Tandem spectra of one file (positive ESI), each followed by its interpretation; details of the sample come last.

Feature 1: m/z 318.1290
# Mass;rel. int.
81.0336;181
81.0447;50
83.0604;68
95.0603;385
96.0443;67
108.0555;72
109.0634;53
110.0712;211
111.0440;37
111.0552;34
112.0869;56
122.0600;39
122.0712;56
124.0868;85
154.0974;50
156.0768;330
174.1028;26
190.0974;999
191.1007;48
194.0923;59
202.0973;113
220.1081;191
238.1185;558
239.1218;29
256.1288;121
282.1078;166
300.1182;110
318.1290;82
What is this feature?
Likely formula C12H19N3O7 ([M+H]+, ion C12H20N3O7+). Confidence 0.99. It comes off at 0.3 min.
Fragment ions: m/z 318.1290 C12H20N3O7+ (precursor); m/z 300.1182 C12H18N3O6+; m/z 282.1078 C12H16N3O5+; m/z 256.1288 C11H18N3O4+; m/z 238.1185 C11H16N3O3+; m/z 220.1081 C11H14N3O2+; m/z 202.0973 C11H12N3O+; m/z 194.0923 C9H12N3O2+; m/z 190.0974 C10H12N3O+; m/z 156.0768 C6H10N3O2+; m/z 154.0974 C7H12N3O+; m/z 124.0868 C6H10N3+; m/z 122.0712 C6H8N3+; m/z 112.0869 C5H10N3+; m/z 110.0712 C5H8N3+; m/z 108.0555 C5H6N3+; m/z 96.0443 C5H6NO+; m/z 95.0603 C5H7N2+; m/z 83.0604 C4H7N2+; m/z 81.0447 C4H5N2+; m/z 81.0336 C5H5O+
Candidates for C12H19N3O7 [M+H]+, with the chance of each: 0.20 <small>D</small>-Fructose-<small>L</small>-histidine, O=C(O)C(Cc1cnc[nH]1)NCC(=O)C(O)C(O)C(O)CO; 0.12 N-(1-Deoxy-1-fructosyl)histidine, O=C(O)C(Cc1c[nH]cn1)NCC1(O)OC(CO)C(O)C1O; 0.05 O=C(O)C(Cc1cnc[nH]1)NCC1(O)OCC(O)C(O)C1O; 0.63 not listed

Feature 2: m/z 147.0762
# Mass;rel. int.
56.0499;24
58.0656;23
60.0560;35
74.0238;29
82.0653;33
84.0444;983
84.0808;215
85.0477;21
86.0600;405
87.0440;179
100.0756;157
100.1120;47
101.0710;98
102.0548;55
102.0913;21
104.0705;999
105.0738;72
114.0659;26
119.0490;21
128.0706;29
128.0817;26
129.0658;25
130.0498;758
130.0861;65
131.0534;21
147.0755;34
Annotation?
Composition C5H11N2O3+; not identified further. Confidence 1.00. It comes off at 0.3 min.
Fragment ions: m/z 147.0755 C5H11N2O3+ (precursor); m/z 130.0498 C5H8NO3+; m/z 104.0705 C4H10NO2+; m/z 102.0548 C4H8NO2+; m/z 101.0710 C4H9N2O+; m/z 87.0440 C4H7O2+; m/z 86.0600 C4H8NO+; m/z 84.0444 C4H6NO+

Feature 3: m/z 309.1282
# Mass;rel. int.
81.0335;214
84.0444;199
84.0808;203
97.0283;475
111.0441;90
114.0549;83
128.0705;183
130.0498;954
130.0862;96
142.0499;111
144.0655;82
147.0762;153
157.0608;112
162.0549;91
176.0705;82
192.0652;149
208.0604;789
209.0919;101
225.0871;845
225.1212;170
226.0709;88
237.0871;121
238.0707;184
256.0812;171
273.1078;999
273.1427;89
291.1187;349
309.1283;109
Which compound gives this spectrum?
Likely formula C11H20N2O8 ([M+H]+, ion C11H21N2O8+). Confidence 0.99. It comes off at 0.3 min.
Fragment ions: m/z 309.1283 C11H21N2O8+ (precursor); m/z 291.1187 C11H19N2O7+; m/z 273.1078 C11H17N2O6+; m/z 256.0812 C11H14NO6+; m/z 238.0707 C11H12NO5+; m/z 237.0871 C11H13N2O4+; m/z 226.0709 C10H12NO5+; m/z 225.0871 C10H13N2O4+; m/z 209.0919 C10H13N2O3+; m/z 208.0604 C10H10NO4+; m/z 192.0652 C10H10NO3+; m/z 176.0705 C10H10NO2+; m/z 162.0549 C9H8NO2+; m/z 157.0608 C6H9N2O3+; m/z 147.0762 C5H11N2O3+; m/z 144.0655 C6H10NO3+; m/z 142.0499 C6H8NO3+; m/z 130.0862 C6H12NO2+; m/z 130.0498 C5H8NO3+; m/z 128.0705 C6H10NO2+; m/z 114.0549 C5H8NO2+; m/z 111.0441 C6H7O2+; m/z 97.0283 C5H5O2+; m/z 84.0808 C5H10N+; m/z 84.0444 C4H6NO+; m/z 81.0335 C5H5O+
Candidates for C11H20N2O8 [M+H]+, with the chance of each: 0.45 NC(=O)CCC(NCC(=O)C(O)C(O)C(O)CO)C(=O)O; 0.03 NC(=O)CCC(NC(C=O)C(O)C(O)C(O)CO)C(=O)O (in silico); 0.52 not listed

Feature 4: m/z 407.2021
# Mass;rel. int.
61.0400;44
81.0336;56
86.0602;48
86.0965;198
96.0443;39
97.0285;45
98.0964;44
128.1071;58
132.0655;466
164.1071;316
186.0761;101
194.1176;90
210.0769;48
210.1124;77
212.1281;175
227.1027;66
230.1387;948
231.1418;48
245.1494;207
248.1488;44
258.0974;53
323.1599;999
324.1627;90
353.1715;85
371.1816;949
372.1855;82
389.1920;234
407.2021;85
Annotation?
Likely formula C17H30N2O9 ([M+H]+, ion C17H31N2O9+). Confidence 0.97. It comes off at 0.4 min.
Fragment ions: m/z 407.2021 C17H31N2O9+ (precursor); m/z 389.1920 C17H29N2O8+; m/z 371.1816 C17H27N2O7+; m/z 353.1715 C17H25N2O6+; m/z 323.1599 C16H23N2O5+; m/z 258.0974 C11H16NO6+; m/z 248.1488 C11H22NO5+; m/z 245.1494 C11H21N2O4+; m/z 230.1387 C11H20NO4+; m/z 227.1027 C10H15N2O4+; m/z 212.1281 C11H18NO3+; m/z 210.1124 C11H16NO3+; m/z 210.0769 C10H12NO4+; m/z 194.1176 C11H16NO2+; m/z 186.0761 C8H12NO4+; m/z 164.1071 C10H14NO+; m/z 132.0655 C5H10NO3+; m/z 128.1071 C7H14NO+; m/z 98.0964 C6H12N+; m/z 97.0285 C5H5O2+; m/z 86.0965 C5H12N+; m/z 86.0602 C4H8NO+; m/z 81.0336 C5H5O+

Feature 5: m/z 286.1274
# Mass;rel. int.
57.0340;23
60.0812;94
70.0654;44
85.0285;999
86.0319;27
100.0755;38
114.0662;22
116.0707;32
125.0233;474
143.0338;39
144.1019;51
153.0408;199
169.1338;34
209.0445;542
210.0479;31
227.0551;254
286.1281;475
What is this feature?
Level 3: related to CAR 6:1;O2, with -H4 (-4.0313 Da). Ion C13H20NO6+, neutral C13H19NO6. Treat the relationship as a lead only. It comes off at 0.4 min.
Fragment ions: m/z 286.1281 C13H20NO6+ (precursor); m/z 227.0551 C10H11O6+; m/z 209.0445 C10H9O5+; m/z 144.1019 C7H14NO2+; m/z 125.0233 C6H5O3+; m/z 85.0285 C4H5O2+; m/z 60.0812 C3H10N+; m/z 57.0340 C3H5O+

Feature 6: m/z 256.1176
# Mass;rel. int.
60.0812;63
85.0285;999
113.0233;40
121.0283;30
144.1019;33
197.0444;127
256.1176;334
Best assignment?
Composition C12H18NO5+; not identified further. Confidence 0.99. It comes off at 0.5 min.
Fragment ions: m/z 256.1176 C12H18NO5+ (precursor); m/z 197.0444 C9H9O5+; m/z 85.0285 C4H5O2+; m/z 60.0812 C3H10N+

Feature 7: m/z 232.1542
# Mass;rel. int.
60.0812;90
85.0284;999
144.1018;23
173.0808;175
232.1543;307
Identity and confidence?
CAR 4:0, C11H21NO4, [M+H]+ (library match). It comes off at 0.5 min.
Fragment ions: m/z 232.1543 C11H22NO4+ (precursor); m/z 173.0808 C8H13O4+; m/z 144.1018 C7H14NO2+; m/z 85.0284 C4H5O2+; m/z 60.0812 C3H10N+

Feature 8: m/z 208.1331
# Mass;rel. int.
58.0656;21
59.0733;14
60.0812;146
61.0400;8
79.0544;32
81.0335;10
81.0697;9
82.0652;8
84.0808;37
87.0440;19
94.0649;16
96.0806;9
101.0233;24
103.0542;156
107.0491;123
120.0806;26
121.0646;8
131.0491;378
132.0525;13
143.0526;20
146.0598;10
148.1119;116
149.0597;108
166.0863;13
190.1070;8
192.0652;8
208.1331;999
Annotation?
Composition C12H18NO2+; not identified further. Confidence 1.00. It comes off at 0.6 min.
Fragment ions: m/z 208.1331 C12H18NO2+ (precursor); m/z 149.0597 C9H9O2+; m/z 148.1119 C10H14N+; m/z 131.0491 C9H7O+; m/z 120.0806 C8H10N+; m/z 107.0491 C7H7O+; m/z 103.0542 C8H7+; m/z 94.0649 C6H8N+; m/z 87.0440 C4H7O2+; m/z 84.0808 C5H10N+; m/z 79.0544 C6H7+; m/z 60.0812 C3H10N+; m/z 58.0656 C3H8N+

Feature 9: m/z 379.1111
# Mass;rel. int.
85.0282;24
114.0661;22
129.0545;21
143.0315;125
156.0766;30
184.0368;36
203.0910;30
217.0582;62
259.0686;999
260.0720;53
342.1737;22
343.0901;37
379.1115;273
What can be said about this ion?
Likely formula C15H20N2O8 ([M+Na]+, ion C15H20N2NaO8+). Confidence 0.99. It comes off at 0.6 min.
Fragment ions: m/z 379.1115 C15H20N2NaO8+ (precursor); m/z 259.0686 C11H12N2NaO4+; m/z 217.0582 C9H10N2NaO3+; m/z 143.0315 C4H8NaO4+

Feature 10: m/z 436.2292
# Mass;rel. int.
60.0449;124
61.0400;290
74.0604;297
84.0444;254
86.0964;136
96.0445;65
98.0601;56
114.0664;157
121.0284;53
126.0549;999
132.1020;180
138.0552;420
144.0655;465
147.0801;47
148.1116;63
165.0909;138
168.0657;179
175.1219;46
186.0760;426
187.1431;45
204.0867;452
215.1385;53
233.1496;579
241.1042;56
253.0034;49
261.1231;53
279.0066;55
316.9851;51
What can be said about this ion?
Likely formula C18H33N3O9 ([M+H]+, ion C18H34N3O9+). Confidence 0.97. It comes off at 0.6 min.
Fragment ions: m/z 233.1496 C10H21N2O4+; m/z 215.1385 C10H19N2O3+; m/z 204.0867 C8H14NO5+; m/z 187.1431 C9H19N2O2+; m/z 186.0760 C8H12NO4+; m/z 168.0657 C8H10NO3+; m/z 165.0909 C10H13O2+; m/z 148.1116 C10H14N+; m/z 147.0801 C10H11O+; m/z 144.0655 C6H10NO3+; m/z 138.0552 C7H8NO2+; m/z 132.1020 C6H14NO2+; m/z 126.0549 C6H8NO2+; m/z 121.0284 C7H5O2+; m/z 114.0664 C4H8N3O+; m/z 98.0601 C5H8NO+; m/z 96.0445 C5H6NO+; m/z 86.0964 C5H12N+; m/z 84.0444 C4H6NO+; m/z 74.0604 C3H8NO+; m/z 60.0449 C2H6NO+
Candidates for C18H33N3O9 [M+H]+, with the chance of each: 0.10 CC(=O)NC1C(OC(C)C(N)C(=O)NC(CC(C)C)C(=O)O)OC(CO)C(O)C1O (in silico); 0.06 CCC(C)C(NC(=O)C(N)C(C)OC1OC(CO)C(O)C(O)C1NC(C)=O)C(=O)O (in silico); 0.84 not listed

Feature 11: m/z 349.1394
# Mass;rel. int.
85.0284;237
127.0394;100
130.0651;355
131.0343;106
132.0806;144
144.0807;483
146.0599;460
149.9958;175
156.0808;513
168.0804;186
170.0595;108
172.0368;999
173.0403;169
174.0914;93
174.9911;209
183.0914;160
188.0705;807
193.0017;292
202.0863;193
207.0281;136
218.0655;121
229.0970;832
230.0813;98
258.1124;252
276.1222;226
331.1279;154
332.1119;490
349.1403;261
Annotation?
Likely formula C17H20N2O6 ([M+H]+, ion C17H21N2O6+). Confidence 0.81. It comes off at 0.8 min.
Fragment ions: m/z 349.1403 C17H21N2O6+ (precursor); m/z 332.1119 C17H18NO6+; m/z 331.1279 C17H19N2O5+; m/z 276.1222 C15H18NO4+; m/z 258.1124 C15H16NO3+; m/z 230.0813 C13H12NO3+; m/z 229.0970 C13H13N2O2+; m/z 218.0655 C8H12NO6+; m/z 207.0281 C10H7O5+; m/z 202.0863 C12H12NO2+; m/z 188.0705 C11H10NO2+; m/z 183.0914 C12H11N2+; m/z 174.0914 C11H12NO+; m/z 172.0368 C7H8O5+•; m/z 170.0595 C11H8NO+; m/z 168.0804 C12H10N+; m/z 156.0808 C11H10N+; m/z 146.0599 C9H8NO+; m/z 144.0807 C10H10N+; m/z 132.0806 C9H10N+; m/z 131.0343 C5H7O4+; m/z 130.0651 C9H8N+; m/z 127.0394 C6H7O3+; m/z 85.0284 C4H5O2+

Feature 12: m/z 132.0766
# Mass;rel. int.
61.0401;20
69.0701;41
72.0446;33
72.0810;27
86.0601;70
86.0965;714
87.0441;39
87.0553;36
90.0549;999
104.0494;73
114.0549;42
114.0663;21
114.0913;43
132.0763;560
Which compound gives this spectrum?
[M+H]+ of C4H9N3O2: Creatine, CN(CC(=O)O)C(=N)N, or an isomer much like it. Confidence 0.91. It comes off at 0.8 min.
Fragment ions: m/z 132.0763 C4H10N3O2+ (precursor); m/z 90.0549 C3H8NO2+
Candidates for C4H9N3O2 [M+H]+, with the chance of each: 0.47 Creatine, CN(CC(=O)O)C(=N)N; 0.53 not listed

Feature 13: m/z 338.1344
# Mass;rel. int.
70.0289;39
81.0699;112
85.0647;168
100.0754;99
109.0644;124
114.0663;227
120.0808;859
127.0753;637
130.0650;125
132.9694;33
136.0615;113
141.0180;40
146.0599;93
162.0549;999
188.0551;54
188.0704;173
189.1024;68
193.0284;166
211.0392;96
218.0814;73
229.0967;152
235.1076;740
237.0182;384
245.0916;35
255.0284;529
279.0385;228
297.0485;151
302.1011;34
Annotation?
Likely formula C15H19N3O6 ([M+H]+, ion C15H20N3O6+). Confidence 0.97. It comes off at 0.9 min.
Fragment ions: m/z 235.1076 C12H15N2O3+; m/z 229.0967 C13H13N2O2+; m/z 218.0814 C12H12NO3+; m/z 211.0392 C13H7O3+; m/z 189.1024 C11H13N2O+; m/z 188.0704 C11H10NO2+; m/z 188.0551 C7H10NO5+; m/z 162.0549 C9H8NO2+; m/z 146.0599 C9H8NO+; m/z 130.0650 C9H8N+; m/z 127.0753 C7H11O2+; m/z 120.0808 C8H10N+; m/z 114.0663 C4H8N3O+; m/z 109.0644 C7H9O+; m/z 100.0754 C5H10NO+; m/z 85.0647 C5H9O+; m/z 81.0699 C6H9+
Candidates for C15H19N3O6 [M+H]+, with the chance of each: 0.09 Asp-Phe-Gly, NC(CC(=O)O)C(=O)NC(Cc1ccccc1)C(=O)NCC(=O)O; 0.04 NC(CC(=O)NC(Cc1ccccc1)C(=O)NCC(=O)O)C(=O)O (in silico); 0.87 not listed

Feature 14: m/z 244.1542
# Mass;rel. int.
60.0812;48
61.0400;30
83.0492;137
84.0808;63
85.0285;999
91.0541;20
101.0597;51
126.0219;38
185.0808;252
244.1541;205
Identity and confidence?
Composition C12H22NO4+; not identified further. Likely class: Fatty Acyls. Confidence 1.00. It comes off at 1.0 min.
Fragment ions: m/z 244.1541 C12H22NO4+ (precursor); m/z 185.0808 C9H13O4+; m/z 101.0597 C5H9O2+; m/z 85.0285 C4H5O2+; m/z 84.0808 C5H10N+; m/z 83.0492 C5H7O+; m/z 60.0812 C3H10N+

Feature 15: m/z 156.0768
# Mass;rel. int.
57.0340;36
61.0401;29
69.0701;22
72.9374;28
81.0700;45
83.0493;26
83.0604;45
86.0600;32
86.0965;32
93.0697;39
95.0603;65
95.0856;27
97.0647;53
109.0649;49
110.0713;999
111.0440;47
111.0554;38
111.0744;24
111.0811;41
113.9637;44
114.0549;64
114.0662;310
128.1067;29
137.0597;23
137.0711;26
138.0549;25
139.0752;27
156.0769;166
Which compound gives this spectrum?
Likely formula C6H9N3O2 ([M+H]+, ion C6H10N3O2+). Confidence 0.98. It comes off at 1.0 min.
Fragment ions: m/z 156.0769 C6H10N3O2+ (precursor); m/z 114.0662 C4H8N3O+; m/z 114.0549 C5H8NO2+; m/z 110.0713 C5H8N3+; m/z 95.0603 C5H7N2+; m/z 83.0604 C4H7N2+
Candidates for C6H9N3O2 [M+H]+, with the chance of each: 0.48 histidine, NC(Cc1c[nH]cn1)C(=O)O; 0.52 not listed

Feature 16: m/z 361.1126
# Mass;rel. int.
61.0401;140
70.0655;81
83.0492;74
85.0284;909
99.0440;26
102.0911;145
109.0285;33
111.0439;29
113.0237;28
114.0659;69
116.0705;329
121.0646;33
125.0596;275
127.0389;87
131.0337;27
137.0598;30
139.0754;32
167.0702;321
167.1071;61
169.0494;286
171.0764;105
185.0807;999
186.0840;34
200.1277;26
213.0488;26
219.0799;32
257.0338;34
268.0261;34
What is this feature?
Likely formula C15H20O10 ([M+H]+, ion C15H21O10+). Confidence 0.95. It comes off at 1.0 min.
Fragment ions: m/z 185.0807 C9H13O4+; m/z 169.0494 C8H9O4+; m/z 167.1071 C10H15O2+; m/z 167.0702 C9H11O3+; m/z 127.0389 C6H7O3+; m/z 125.0596 C7H9O2+; m/z 85.0284 C4H5O2+; m/z 83.0492 C5H7O+

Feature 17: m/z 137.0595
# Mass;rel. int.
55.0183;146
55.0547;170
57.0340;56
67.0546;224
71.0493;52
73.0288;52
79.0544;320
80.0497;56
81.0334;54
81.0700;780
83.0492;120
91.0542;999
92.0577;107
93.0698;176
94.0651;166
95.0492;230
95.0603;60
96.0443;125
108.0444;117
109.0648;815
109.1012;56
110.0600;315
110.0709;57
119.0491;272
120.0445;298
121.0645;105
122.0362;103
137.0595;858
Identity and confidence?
Composition C8H9O2+; not identified further. Confidence 1.00. It comes off at 1.1 min.
Fragment ions: m/z 137.0595 C8H9O2+ (precursor); m/z 122.0362 C7H6O2+•; m/z 119.0491 C8H7O+; m/z 109.0648 C7H9O+; m/z 95.0492 C6H7O+; m/z 93.0698 C7H9+; m/z 91.0542 C7H7+; m/z 83.0492 C5H7O+; m/z 81.0700 C6H9+; m/z 81.0334 C5H5O+; m/z 79.0544 C6H7+; m/z 73.0288 C3H5O2+; m/z 71.0493 C4H7O+; m/z 67.0546 C5H7+; m/z 57.0340 C3H5O+; m/z 55.0547 C4H7+; m/z 55.0183 C3H3O+

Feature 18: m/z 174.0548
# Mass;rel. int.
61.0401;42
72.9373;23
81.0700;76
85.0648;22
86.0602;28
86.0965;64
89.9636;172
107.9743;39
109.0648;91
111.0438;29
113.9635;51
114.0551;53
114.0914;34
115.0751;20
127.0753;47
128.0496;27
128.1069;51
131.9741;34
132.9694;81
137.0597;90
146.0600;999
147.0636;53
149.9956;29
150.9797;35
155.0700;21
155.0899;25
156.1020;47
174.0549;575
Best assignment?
Likely formula C10H7NO2 ([M+H]+, ion C10H8NO2+). Confidence 0.98. It comes off at 1.1 min.
Fragment ions: m/z 174.0549 C10H8NO2+ (precursor); m/z 146.0600 C9H8NO+
Candidates for C10H7NO2 [M+H]+, with the chance of each: 0.21 2-quinolinecarboxylic acid, O=C(O)c1ccc2ccccc2n1; 0.79 not listed

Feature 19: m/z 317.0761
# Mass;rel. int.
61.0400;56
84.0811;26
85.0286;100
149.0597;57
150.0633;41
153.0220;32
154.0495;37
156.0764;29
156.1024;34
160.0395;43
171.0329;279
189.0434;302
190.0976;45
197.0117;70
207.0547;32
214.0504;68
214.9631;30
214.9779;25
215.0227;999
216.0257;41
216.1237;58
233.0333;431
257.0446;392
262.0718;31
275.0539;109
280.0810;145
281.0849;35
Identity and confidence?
Not annotated. It comes off at 1.1 min.

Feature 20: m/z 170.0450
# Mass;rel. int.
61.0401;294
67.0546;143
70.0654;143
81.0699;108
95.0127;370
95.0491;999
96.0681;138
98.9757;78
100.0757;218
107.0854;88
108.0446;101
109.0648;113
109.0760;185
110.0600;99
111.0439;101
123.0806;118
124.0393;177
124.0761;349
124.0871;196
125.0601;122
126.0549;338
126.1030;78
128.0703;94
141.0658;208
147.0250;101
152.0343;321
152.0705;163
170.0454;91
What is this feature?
Composition C7H8NO4+; not identified further. Confidence 0.90. It comes off at 1.1 min.
Fragment ions: m/z 170.0454 C7H8NO4+ (precursor); m/z 152.0343 C7H6NO3+; m/z 126.0549 C6H8NO2+; m/z 124.0393 C6H6NO2+; m/z 111.0439 C6H7O2+; m/z 108.0446 C6H6NO+; m/z 95.0491 C6H7O+; m/z 95.0127 C5H3O2+; m/z 70.0654 C4H8N+; m/z 67.0546 C5H7+
Candidates for C7H7NO4 [M+H]+, with the chance of each: 0.10 Didox, O=C(NO)c1ccc(O)c(O)c1; 0.07 N-(2-furoyl)glycine, O=C(O)CNC(=O)c1ccco1; 0.83 not listed

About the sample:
Sample origin: Homo sapiens
Acquired on: Q Exactive
Method: C18 RP-UHPLC, positive mode, Q Exactive
Material: urine
Project: IIN - Seed Urine Data
